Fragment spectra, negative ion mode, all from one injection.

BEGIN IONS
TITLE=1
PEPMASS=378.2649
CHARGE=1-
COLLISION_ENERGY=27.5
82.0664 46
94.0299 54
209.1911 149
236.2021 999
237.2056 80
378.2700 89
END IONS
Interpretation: Formula C22H37NO4 ([M-H]-), rings plus double bonds: 5. No structure assigned.
Annotated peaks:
  m/z 82.0664 C5H8N-
  m/z 94.0299 C5H4NO-
  m/z 209.1911 C14H25O-
  m/z 236.2021 C15H26NO-

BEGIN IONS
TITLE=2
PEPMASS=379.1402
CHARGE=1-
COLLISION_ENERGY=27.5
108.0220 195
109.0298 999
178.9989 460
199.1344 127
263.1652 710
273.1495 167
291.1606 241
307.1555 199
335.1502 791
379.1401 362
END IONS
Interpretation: Ion formula probably C19H23O8-.
Annotated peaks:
  m/z 108.0220 C6H4O2-•
  m/z 109.0298 C6H5O2-
  m/z 199.1344 C11H19O3-
  m/z 263.1652 C16H23O3-
  m/z 273.1495 C17H21O3-
  m/z 291.1606 C17H23O4- (loss of C2O4)
  m/z 307.1555 C17H23O5- (loss of C2O3)
  m/z 335.1502 C18H23O6- (loss of CO2)
  m/z 379.1401 precursor

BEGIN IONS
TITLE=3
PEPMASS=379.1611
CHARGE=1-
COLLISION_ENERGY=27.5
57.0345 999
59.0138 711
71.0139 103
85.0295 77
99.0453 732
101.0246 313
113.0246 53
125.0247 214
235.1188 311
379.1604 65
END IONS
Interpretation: Composition C16H27O10-; not identified further. Likely class: Saccharolipids.
Annotated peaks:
  m/z 57.0345 C3H5O-
  m/z 59.0138 C2H3O2-
  m/z 71.0139 C3H3O2-
  m/z 85.0295 C4H5O2-
  m/z 99.0453 C5H7O2-
  m/z 101.0246 C4H5O3-
  m/z 113.0246 C5H5O3-
  m/z 125.0247 C6H5O3-
  m/z 235.1188 C10H19O6-
  m/z 379.1604 precursor

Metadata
Organism listed for the study: Houttuynia cordata
Mass spectrometer: Q Exactive
Project: Reference metabolome of Houttuynia cordata, several tissues, redundant spectra removed
